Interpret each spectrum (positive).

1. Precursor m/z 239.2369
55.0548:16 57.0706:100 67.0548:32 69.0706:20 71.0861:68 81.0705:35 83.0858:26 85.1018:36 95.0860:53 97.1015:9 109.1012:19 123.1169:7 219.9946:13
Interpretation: Composition C16H31O+; not identified further. Estimated probability 1.00. Retention 705 s.
Annotated peaks: 123.1169: C9H15+ | 109.1012: C8H13+ | 97.1015: C7H13+ | 95.0860: C7H11+ | 85.1018: C6H13+ | 83.0858: C6H11+ | 81.0705: C6H9+ | 71.0861: C5H11+ | 69.0706: C5H9+ | 67.0548: C5H7+ | 57.0706: C4H9+ | 55.0548: C4H7+

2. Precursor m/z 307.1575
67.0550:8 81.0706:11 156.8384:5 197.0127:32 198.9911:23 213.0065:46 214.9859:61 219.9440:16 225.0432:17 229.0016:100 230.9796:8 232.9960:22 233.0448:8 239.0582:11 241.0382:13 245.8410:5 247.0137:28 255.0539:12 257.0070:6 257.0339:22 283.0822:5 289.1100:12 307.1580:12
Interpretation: Unassigned. Retention 718 s.

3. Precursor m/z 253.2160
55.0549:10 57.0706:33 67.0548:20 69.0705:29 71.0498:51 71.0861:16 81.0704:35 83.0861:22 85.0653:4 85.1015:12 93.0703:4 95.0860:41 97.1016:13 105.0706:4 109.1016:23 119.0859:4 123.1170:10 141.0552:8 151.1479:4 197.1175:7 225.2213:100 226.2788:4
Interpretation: Composition C16H29O2+; not identified further. Estimated probability 1.00. Retention 720 s.
Annotated peaks: 225.2213: C15H29O+ loss of CO | 123.1170: C9H15+ | 119.0859: C9H11+ | 109.1016: C8H13+ | 105.0706: C8H9+ | 97.1016: C7H13+ | 95.0860: C7H11+ | 93.0703: C7H9+ | 85.1015: C6H13+ | 85.0653: C5H9O+ | 83.0861: C6H11+ | 81.0704: C6H9+ | 71.0861: C5H11+ | 71.0498: C4H7O+ | 69.0705: C5H9+ | 67.0548: C5H7+ | 57.0706: C4H9+ | 55.0549: C4H7+

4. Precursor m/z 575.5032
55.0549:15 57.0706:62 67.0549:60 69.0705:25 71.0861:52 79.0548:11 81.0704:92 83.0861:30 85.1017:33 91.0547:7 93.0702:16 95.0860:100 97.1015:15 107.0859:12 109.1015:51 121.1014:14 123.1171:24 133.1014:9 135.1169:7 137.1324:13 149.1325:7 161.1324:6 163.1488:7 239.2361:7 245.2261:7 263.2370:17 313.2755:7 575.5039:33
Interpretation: Composition C37H67O4+; not identified further. Likely class: Glycerolipids. Estimated probability 1.00. Retention 721 s.
Annotated peaks: 575.5039: precursor | 263.2370: C18H31O+ | 245.2261: C18H29+ | 163.1488: C12H19+ | 161.1324: C12H17+ | 149.1325: C11H17+ | 137.1324: C10H17+ | 135.1169: C10H15+ | 133.1014: C10H13+ | 123.1171: C9H15+ | 121.1014: C9H13+ | 109.1015: C8H13+ | 107.0859: C8H11+ | 97.1015: C7H13+ | 95.0860: C7H11+ | 93.0702: C7H9+ | 91.0547: C7H7+ | 85.1017: C6H13+ | 83.0861: C6H11+ | 81.0704: C6H9+ | 79.0548: C6H7+ | 71.0861: C5H11+ | 69.0705: C5H9+ | 67.0549: C5H7+ | 57.0706: C4H9+ | 55.0549: C4H7+

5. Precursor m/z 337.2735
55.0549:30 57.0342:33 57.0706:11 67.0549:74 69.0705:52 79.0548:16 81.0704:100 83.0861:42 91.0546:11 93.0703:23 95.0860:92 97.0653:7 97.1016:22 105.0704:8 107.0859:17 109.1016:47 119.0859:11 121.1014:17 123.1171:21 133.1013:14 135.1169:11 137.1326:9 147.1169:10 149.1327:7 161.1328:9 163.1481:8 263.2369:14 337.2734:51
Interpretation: Lipid MG 18:2 (C21H38O4, [M+H-H2O]+); chains and positions are not fixed. Estimated probability 0.91. Retention 724 s.
Annotated peaks: 337.2734: precursor | 263.2369: C18H31O+ loss of C3H6O2 | 163.1481: C12H19+ | 161.1328: C12H17+ | 149.1327: C11H17+ | 147.1169: C11H15+ | 137.1326: C10H17+ | 135.1169: C10H15+ | 133.1013: C10H13+ | 123.1171: C9H15+ | 121.1014: C9H13+ | 119.0859: C9H11+ | 109.1016: C8H13+ | 107.0859: C8H11+ | 105.0704: C8H9+ | 97.1016: C7H13+ | 97.0653: C6H9O+ | 95.0860: C7H11+ | 93.0703: C7H9+ | 91.0546: C7H7+ | 83.0861: C6H11+ | 81.0704: C6H9+ | 79.0548: C6H7+ | 69.0705: C5H9+ | 67.0549: C5H7+ | 57.0706: C4H9+ | 57.0342: C3H5O+ | 55.0549: C4H7+

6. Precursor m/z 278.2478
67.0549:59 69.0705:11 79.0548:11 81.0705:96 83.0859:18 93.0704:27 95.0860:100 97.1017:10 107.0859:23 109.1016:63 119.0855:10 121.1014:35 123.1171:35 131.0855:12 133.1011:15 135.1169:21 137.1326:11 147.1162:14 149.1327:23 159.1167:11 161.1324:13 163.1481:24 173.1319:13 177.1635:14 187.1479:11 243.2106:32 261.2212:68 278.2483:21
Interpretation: Composition C18H32NO+; not identified further. Estimated probability 0.96. Retention 724 s.
Annotated peaks: 278.2483: precursor | 261.2212: C18H29O+ loss of NH3 | 243.2106: C18H27+ loss of H2O + NH3 | 177.1635: C13H21+ | 163.1481: C12H19+ | 161.1324: C12H17+ | 149.1327: C11H17+ | 147.1162: C11H15+ | 137.1326: C10H17+ | 135.1169: C10H15+ | 133.1011: C10H13+ | 131.0855: C10H11+ | 123.1171: C9H15+ | 121.1014: C9H13+ | 119.0855: C9H11+ | 109.1016: C8H13+ | 107.0859: C8H11+ | 97.1017: C7H13+ | 95.0860: C7H11+ | 93.0704: C7H9+ | 83.0859: C6H11+ | 81.0705: C6H9+ | 79.0548: C6H7+ | 69.0705: C5H9+ | 67.0549: C5H7+

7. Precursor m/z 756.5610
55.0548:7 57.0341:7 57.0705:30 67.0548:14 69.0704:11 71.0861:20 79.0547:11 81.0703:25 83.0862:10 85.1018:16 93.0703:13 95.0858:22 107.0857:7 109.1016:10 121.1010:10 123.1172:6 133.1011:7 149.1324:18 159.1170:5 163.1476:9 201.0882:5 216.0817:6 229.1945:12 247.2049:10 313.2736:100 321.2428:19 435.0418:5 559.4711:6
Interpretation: Lipid: MGDG 16:0_17:3 (C42H74O10, [M+NH4]+). Double-bond positions are not determined. Retention 735 s.
Annotated peaks: 321.2428: C20H33O3+ | 313.2736: C19H37O3+ | 216.0817: C16H10N+ | 163.1476: C12H19+ | 159.1170: C12H15+ | 149.1324: C11H17+ | 133.1011: C10H13+ | 123.1172: C9H15+ | 121.1010: C9H13+ | 109.1016: C8H13+ | 107.0857: C8H11+ | 95.0858: C7H11+ | 93.0703: C7H9+ | 85.1018: C6H13+ | 83.0862: C6H11+ | 81.0703: C6H9+ | 79.0547: C6H7+ | 71.0861: C5H11+ | 69.0704: C5H9+ | 67.0548: C5H7+ | 57.0705: C4H9+ | 57.0341: C3H5O+ | 55.0548: C4H7+

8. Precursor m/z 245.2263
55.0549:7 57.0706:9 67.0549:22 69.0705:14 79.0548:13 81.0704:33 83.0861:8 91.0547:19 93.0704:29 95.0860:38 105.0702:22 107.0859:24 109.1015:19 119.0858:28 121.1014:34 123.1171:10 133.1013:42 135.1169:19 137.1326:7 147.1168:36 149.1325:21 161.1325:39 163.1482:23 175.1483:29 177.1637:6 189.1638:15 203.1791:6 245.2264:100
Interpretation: Composition C18H29+; not identified further. Estimated probability 1.00. Retention 737 s.
Annotated peaks: 245.2264: precursor | 203.1791: C15H23+ loss of C3H6 | 189.1638: C14H21+ loss of C4H8 | 177.1637: C13H21+ loss of C5H8 | 175.1483: C13H19+ loss of C5H10 | 163.1482: C12H19+ loss of C6H10 | 161.1325: C12H17+ loss of C6H12 | 149.1325: C11H17+ loss of C7H12 | 147.1168: C11H15+ loss of C7H14 | 137.1326: C10H17+ | 135.1169: C10H15+ | 133.1013: C10H13+ | 123.1171: C9H15+ | 121.1014: C9H13+ | 119.0858: C9H11+ | 109.1015: C8H13+ | 107.0859: C8H11+ | 105.0702: C8H9+ | 95.0860: C7H11+ | 93.0704: C7H9+ | 91.0547: C7H7+ | 83.0861: C6H11+ | 81.0704: C6H9+ | 79.0548: C6H7+ | 69.0705: C5H9+ | 67.0549: C5H7+ | 57.0706: C4H9+ | 55.0549: C4H7+

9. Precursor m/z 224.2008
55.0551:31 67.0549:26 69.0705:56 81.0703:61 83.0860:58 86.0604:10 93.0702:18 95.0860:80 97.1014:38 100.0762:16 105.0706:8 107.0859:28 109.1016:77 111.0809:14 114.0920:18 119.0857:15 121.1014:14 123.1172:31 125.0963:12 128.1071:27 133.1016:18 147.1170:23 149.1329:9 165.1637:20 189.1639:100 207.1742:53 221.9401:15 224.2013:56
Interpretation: Composition C14H26NO+; not identified further. Estimated probability 0.98. Retention 737 s.
Annotated peaks: 224.2013: precursor | 207.1742: C14H23O+ loss of NH3 | 189.1639: C14H21+ loss of H2O + NH3 | 165.1637: C12H21+ loss of C2H5NO | 149.1329: C11H17+ loss of C3H9NO | 147.1170: C11H15+ loss of C3H11NO | 128.1071: C7H14NO+ loss of C7H12 | 125.0963: C8H13O+ loss of C6H13N | 123.1172: C9H15+ | 121.1014: C9H13+ | 119.0857: C9H11+ | 114.0920: C6H12NO+ | 111.0809: C7H11O+ | 109.1016: C8H13+ | 107.0859: C8H11+ | 105.0706: C8H9+ | 100.0762: C5H10NO+ | 97.1014: C7H13+ | 95.0860: C7H11+ | 93.0702: C7H9+ | 86.0604: C4H8NO+ | 83.0860: C6H11+ | 81.0703: C6H9+ | 69.0705: C5H9+ | 67.0549: C5H7+ | 55.0551: C4H7+

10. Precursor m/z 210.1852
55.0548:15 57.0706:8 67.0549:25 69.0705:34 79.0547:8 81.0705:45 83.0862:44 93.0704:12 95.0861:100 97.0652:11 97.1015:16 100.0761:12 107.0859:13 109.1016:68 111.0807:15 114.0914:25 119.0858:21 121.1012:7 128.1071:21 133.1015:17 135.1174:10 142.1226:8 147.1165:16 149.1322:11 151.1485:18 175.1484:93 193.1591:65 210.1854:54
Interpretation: Composition C13H24NO+; not identified further. Estimated probability 0.96. Retention 737 s.
Annotated peaks: 210.1854: precursor | 193.1591: C13H21O+ loss of NH3 | 175.1484: C13H19+ loss of H2O + NH3 | 151.1485: C11H19+ loss of C2H5NO | 149.1322: C11H17+ loss of C2H7NO | 147.1165: C11H15+ loss of C2H9NO | 142.1226: C8H16NO+ loss of C5H8 | 135.1174: C10H15+ loss of C3H9NO | 133.1015: C10H13+ loss of C3H11NO | 128.1071: C7H14NO+ loss of C6H10 | 121.1012: C9H13+ loss of C4H11NO | 114.0914: C6H12NO+ loss of C7H12 | 111.0807: C7H11O+ loss of C6H13N | 109.1016: C8H13+ | 107.0859: C8H11+ | 100.0761: C5H10NO+ | 97.1015: C7H13+ | 97.0652: C6H9O+ | 95.0861: C7H11+ | 93.0704: C7H9+ | 83.0862: C6H11+ | 81.0705: C6H9+ | 79.0547: C6H7+ | 69.0705: C5H9+ | 67.0549: C5H7+ | 57.0706: C4H9+ | 55.0548: C4H7+

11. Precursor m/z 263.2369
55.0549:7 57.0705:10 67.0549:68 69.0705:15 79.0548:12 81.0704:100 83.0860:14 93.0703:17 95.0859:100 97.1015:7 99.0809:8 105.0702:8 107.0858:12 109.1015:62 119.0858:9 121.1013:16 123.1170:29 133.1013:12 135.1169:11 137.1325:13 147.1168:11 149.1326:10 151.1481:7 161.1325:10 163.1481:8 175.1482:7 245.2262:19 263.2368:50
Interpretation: Composition C18H31O+; not identified further. Estimated probability 1.00. Retention 739 s.
Annotated peaks: 263.2368: precursor | 245.2262: C18H29+ loss of H2O | 175.1482: C13H19+ loss of C5H12O | 163.1481: C12H19+ | 161.1325: C12H17+ | 151.1481: C11H19+ | 149.1326: C11H17+ | 147.1168: C11H15+ | 137.1325: C10H17+ | 135.1169: C10H15+ | 133.1013: C10H13+ | 123.1170: C9H15+ | 121.1013: C9H13+ | 119.0858: C9H11+ | 109.1015: C8H13+ | 107.0858: C8H11+ | 105.0702: C8H9+ | 99.0809: C6H11O+ | 97.1015: C7H13+ | 95.0859: C7H11+ | 93.0703: C7H9+ | 83.0860: C6H11+ | 81.0704: C6H9+ | 79.0548: C6H7+ | 69.0705: C5H9+ | 67.0549: C5H7+ | 57.0705: C4H9+ | 55.0549: C4H7+

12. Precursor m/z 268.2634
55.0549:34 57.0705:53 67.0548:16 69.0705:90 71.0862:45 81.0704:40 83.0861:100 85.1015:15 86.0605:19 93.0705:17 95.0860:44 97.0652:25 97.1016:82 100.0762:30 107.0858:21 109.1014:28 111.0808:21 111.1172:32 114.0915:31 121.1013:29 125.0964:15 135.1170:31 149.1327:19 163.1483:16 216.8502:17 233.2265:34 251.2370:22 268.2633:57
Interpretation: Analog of FA 18:1 amide; mass difference -14.0157, -CH2. Likely C17H33NO, observed as [M+H]+. Reads as one CH2 fewer (demethylated form or lower homolog). Retention 740 s.
Annotated peaks: 268.2633: precursor | 251.2370: C17H31O+ loss of NH3 | 233.2265: C17H29+ loss of H2O + NH3 | 135.1170: C10H15+ | 125.0964: C8H13O+ | 121.1013: C9H13+ | 114.0915: C6H12NO+ | 111.1172: C8H15+ | 111.0808: C7H11O+ | 109.1014: C8H13+ | 107.0858: C8H11+ | 100.0762: C5H10NO+ | 97.1016: C7H13+ | 97.0652: C6H9O+ | 95.0860: C7H11+ | 93.0705: C7H9+ | 86.0605: C4H8NO+ | 85.1015: C6H13+ | 83.0861: C6H11+ | 81.0704: C6H9+ | 71.0862: C5H11+ | 69.0705: C5H9+ | 67.0548: C5H7+ | 57.0705: C4H9+ | 55.0549: C4H7+

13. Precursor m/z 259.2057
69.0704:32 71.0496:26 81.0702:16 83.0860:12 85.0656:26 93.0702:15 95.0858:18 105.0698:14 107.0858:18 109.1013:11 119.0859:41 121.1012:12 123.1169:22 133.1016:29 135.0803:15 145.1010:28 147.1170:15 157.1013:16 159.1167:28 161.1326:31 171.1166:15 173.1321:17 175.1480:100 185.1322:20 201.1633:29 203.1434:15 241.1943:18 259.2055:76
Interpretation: Composition C18H27O+; not identified further. Likely class: Prenol lipids. Estimated probability 1.00. Retention 745 s.
Annotated peaks: 259.2055: precursor | 203.1434: C14H19O+ loss of C4H8 | 201.1633: C15H21+ loss of C3H6O | 185.1322: C14H17+ loss of C4H10O | 175.1480: C13H19+ loss of C5H8O | 173.1321: C13H17+ loss of C5H10O | 171.1166: C13H15+ loss of C5H12O | 161.1326: C12H17+ loss of C6H10O | 159.1167: C12H15+ | 157.1013: C12H13+ | 147.1170: C11H15+ | 145.1010: C11H13+ | 135.0803: C9H11O+ | 133.1016: C10H13+ | 123.1169: C9H15+ | 121.1012: C9H13+ | 119.0859: C9H11+ | 109.1013: C8H13+ | 107.0858: C8H11+ | 105.0698: C8H9+ | 95.0858: C7H11+ | 93.0702: C7H9+ | 85.0656: C5H9O+ | 83.0860: C6H11+ | 81.0702: C6H9+ | 71.0496: C4H7O+ | 69.0704: C5H9+

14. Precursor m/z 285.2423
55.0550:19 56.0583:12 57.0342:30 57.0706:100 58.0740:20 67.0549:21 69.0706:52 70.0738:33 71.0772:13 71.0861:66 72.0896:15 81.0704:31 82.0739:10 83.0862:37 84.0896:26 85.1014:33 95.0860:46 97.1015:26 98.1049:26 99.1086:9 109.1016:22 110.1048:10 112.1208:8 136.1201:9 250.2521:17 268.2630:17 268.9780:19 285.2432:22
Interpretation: Composition C17H33O3+; not identified further. Estimated probability 1.00. Retention 752 s.
Annotated peaks: 285.2432: precursor | 109.1016: C8H13+ | 97.1015: C7H13+ | 95.0860: C7H11+ | 85.1014: C6H13+ | 83.0862: C6H11+ | 81.0704: C6H9+ | 71.0861: C5H11+ | 69.0706: C5H9+ | 67.0549: C5H7+ | 57.0706: C4H9+ | 57.0342: C3H5O+ | 55.0550: C4H7+

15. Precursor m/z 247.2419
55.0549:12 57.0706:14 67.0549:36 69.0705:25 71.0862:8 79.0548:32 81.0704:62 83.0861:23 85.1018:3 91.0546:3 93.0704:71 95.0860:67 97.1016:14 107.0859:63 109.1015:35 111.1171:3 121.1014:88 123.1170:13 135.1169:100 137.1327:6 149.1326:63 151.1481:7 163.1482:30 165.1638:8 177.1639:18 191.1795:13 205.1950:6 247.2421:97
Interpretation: Composition C18H31+; not identified further. Estimated probability 1.00. Retention 753 s.
Annotated peaks: 247.2421: precursor | 205.1950: C15H25+ loss of C3H6 | 191.1795: C14H23+ loss of C4H8 | 177.1639: C13H21+ loss of C5H10 | 165.1638: C12H21+ loss of C6H10 | 163.1482: C12H19+ loss of C6H12 | 151.1481: C11H19+ loss of C7H12 | 149.1326: C11H17+ loss of C7H14 | 137.1327: C10H17+ | 135.1169: C10H15+ | 123.1170: C9H15+ | 121.1014: C9H13+ | 109.1015: C8H13+ | 107.0859: C8H11+ | 97.1016: C7H13+ | 95.0860: C7H11+ | 93.0704: C7H9+ | 83.0861: C6H11+ | 81.0704: C6H9+ | 79.0548: C6H7+ | 71.0862: C5H11+ | 69.0705: C5H9+ | 67.0549: C5H7+ | 57.0706: C4H9+ | 55.0549: C4H7+

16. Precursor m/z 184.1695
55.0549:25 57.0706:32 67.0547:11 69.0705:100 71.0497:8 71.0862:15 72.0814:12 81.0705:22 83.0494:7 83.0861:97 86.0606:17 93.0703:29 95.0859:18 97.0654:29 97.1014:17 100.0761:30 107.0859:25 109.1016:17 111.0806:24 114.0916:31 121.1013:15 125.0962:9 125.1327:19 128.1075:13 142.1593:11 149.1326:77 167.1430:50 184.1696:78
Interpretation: Composition C11H22NO+; not identified further. Estimated probability 0.99. Retention 754 s.
Annotated peaks: 184.1696: precursor | 167.1430: C11H19O+ loss of NH3 | 149.1326: C11H17+ loss of H2O + NH3 | 142.1593: C9H20N+ loss of C2H2O | 128.1075: C7H14NO+ loss of C4H8 | 125.1327: C9H17+ loss of C2H5NO | 125.0962: C8H13O+ loss of C3H9N | 121.1013: C9H13+ loss of C2H9NO | 114.0916: C6H12NO+ loss of C5H10 | 111.0806: C7H11O+ loss of C4H11N | 109.1016: C8H13+ loss of C3H9NO | 107.0859: C8H11+ loss of C3H11NO | 100.0761: C5H10NO+ loss of C6H12 | 97.1014: C7H13+ loss of C4H9NO | 97.0654: C6H9O+ loss of C5H13N | 95.0859: C7H11+ loss of C4H11NO | 93.0703: C7H9+ loss of C4H13NO | 86.0606: C4H8NO+ loss of C7H14 | 83.0861: C6H11+ | 83.0494: C5H7O+ | 81.0705: C6H9+ | 72.0814: C4H10N+ | 71.0862: C5H11+ | 71.0497: C4H7O+ | 69.0705: C5H9+ | 67.0547: C5H7+ | 57.0706: C4H9+ | 55.0549: C4H7+
Chance of each structure for C11H23NO2 [M+H-H2O]+: 0.23 3-hydroxyundecanamide, CCCCCCCCC(O)CC(N)=O | 0.77 other

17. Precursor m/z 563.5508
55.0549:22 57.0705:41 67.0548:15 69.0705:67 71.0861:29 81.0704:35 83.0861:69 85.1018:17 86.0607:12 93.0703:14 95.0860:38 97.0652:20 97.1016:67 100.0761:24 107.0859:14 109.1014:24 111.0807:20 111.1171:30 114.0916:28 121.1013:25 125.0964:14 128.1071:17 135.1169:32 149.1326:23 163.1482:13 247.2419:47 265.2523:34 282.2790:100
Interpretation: Composition C36H71N2O2+; not identified further. Estimated probability 1.00. Retention 754 s.
Annotated peaks: 282.2790: C18H36NO+ | 265.2523: C18H33O+ | 247.2419: C18H31+ | 163.1482: C12H19+ | 149.1326: C11H17+ | 135.1169: C10H15+ | 128.1071: C7H14NO+ | 125.0964: C8H13O+ | 121.1013: C9H13+ | 114.0916: C6H12NO+ | 111.1171: C8H15+ | 111.0807: C7H11O+ | 109.1014: C8H13+ | 107.0859: C8H11+ | 100.0761: C5H10NO+ | 97.1016: C7H13+ | 97.0652: C6H9O+ | 95.0860: C7H11+ | 93.0703: C7H9+ | 86.0607: C4H8NO+ | 85.1018: C6H13+ | 83.0861: C6H11+ | 81.0704: C6H9+ | 71.0861: C5H11+ | 69.0705: C5H9+ | 67.0548: C5H7+ | 57.0705: C4H9+ | 55.0549: C4H7+

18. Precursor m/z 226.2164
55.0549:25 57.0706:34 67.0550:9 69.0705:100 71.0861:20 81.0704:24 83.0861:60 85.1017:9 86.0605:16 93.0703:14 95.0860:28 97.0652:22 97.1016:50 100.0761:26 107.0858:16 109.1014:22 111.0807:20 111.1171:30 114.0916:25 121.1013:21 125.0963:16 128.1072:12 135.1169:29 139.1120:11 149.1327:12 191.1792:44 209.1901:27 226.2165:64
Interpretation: Level 3: related to FA 18:1 amide, with -C4H8 (-56.0626 Da). Likely C14H27NO, observed as [M+H]+. Likely change: C4H8 fewer (shorter chain). Retention 754 s.
Annotated peaks: 226.2165: precursor | 209.1901: C14H25O+ loss of NH3 | 191.1792: C14H23+ loss of H2O + NH3 | 149.1327: C11H17+ loss of C3H11NO | 139.1120: C9H15O+ loss of C5H13N | 128.1072: C7H14NO+ loss of C7H14 | 125.0963: C8H13O+ | 121.1013: C9H13+ | 114.0916: C6H12NO+ | 111.1171: C8H15+ | 111.0807: C7H11O+ | 109.1014: C8H13+ | 107.0858: C8H11+ | 100.0761: C5H10NO+ | 97.1016: C7H13+ | 97.0652: C6H9O+ | 95.0860: C7H11+ | 93.0703: C7H9+ | 86.0605: C4H8NO+ | 85.1017: C6H13+ | 83.0861: C6H11+ | 81.0704: C6H9+ | 71.0861: C5H11+ | 69.0705: C5H9+ | 67.0550: C5H7+ | 57.0706: C4H9+ | 55.0549: C4H7+

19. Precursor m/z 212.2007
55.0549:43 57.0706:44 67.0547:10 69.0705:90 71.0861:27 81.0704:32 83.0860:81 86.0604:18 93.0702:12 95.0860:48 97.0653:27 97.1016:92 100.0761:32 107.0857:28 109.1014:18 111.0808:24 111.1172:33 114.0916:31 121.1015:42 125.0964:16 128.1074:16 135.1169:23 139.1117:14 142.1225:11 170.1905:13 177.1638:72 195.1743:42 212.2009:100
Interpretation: Composition C13H26NO+; not identified further. Estimated probability 1.00. Retention 755 s.
Annotated peaks: 212.2009: precursor | 195.1743: C13H23O+ loss of NH3 | 177.1638: C13H21+ loss of H2O + NH3 | 170.1905: C11H24N+ loss of C2H2O | 142.1225: C8H16NO+ loss of C5H10 | 139.1117: C9H15O+ loss of C4H11N | 135.1169: C10H15+ loss of C3H11NO | 128.1074: C7H14NO+ loss of C6H12 | 125.0964: C8H13O+ loss of C5H13N | 114.0916: C6H12NO+ loss of C7H14 | 111.1172: C8H15+ | 111.0808: C7H11O+ | 109.1014: C8H13+ | 107.0857: C8H11+ | 100.0761: C5H10NO+ | 97.1016: C7H13+ | 97.0653: C6H9O+ | 95.0860: C7H11+ | 93.0702: C7H9+ | 86.0604: C4H8NO+ | 83.0860: C6H11+ | 81.0704: C6H9+ | 71.0861: C5H11+ | 69.0705: C5H9+ | 67.0547: C5H7+ | 57.0706: C4H9+ | 55.0549: C4H7+

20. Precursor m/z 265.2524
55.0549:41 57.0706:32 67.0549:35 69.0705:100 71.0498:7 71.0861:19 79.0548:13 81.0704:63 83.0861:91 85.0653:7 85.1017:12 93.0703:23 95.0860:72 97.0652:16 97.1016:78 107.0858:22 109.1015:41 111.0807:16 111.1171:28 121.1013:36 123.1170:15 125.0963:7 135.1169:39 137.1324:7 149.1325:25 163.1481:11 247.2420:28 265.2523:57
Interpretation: Composition C18H33O+; not identified further. Likely class: Fatty Acyls. Estimated probability 1.00. Retention 755 s.
Annotated peaks: 265.2523: precursor | 247.2420: C18H31+ loss of H2O | 163.1481: C12H19+ | 149.1325: C11H17+ | 137.1324: C10H17+ | 135.1169: C10H15+ | 125.0963: C8H13O+ | 123.1170: C9H15+ | 121.1013: C9H13+ | 111.1171: C8H15+ | 111.0807: C7H11O+ | 109.1015: C8H13+ | 107.0858: C8H11+ | 97.1016: C7H13+ | 97.0652: C6H9O+ | 95.0860: C7H11+ | 93.0703: C7H9+ | 85.1017: C6H13+ | 85.0653: C5H9O+ | 83.0861: C6H11+ | 81.0704: C6H9+ | 79.0548: C6H7+ | 71.0861: C5H11+ | 71.0498: C4H7O+ | 69.0705: C5H9+ | 67.0549: C5H7+ | 57.0706: C4H9+ | 55.0549: C4H7+

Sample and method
Sample origin: Synechococcus elongatus PCC 7942
Acquired on: Q Exactive HF
Extract: methanol-water (4:1)
Method: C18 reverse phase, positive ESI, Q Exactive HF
Material: cell pellet
Dataset: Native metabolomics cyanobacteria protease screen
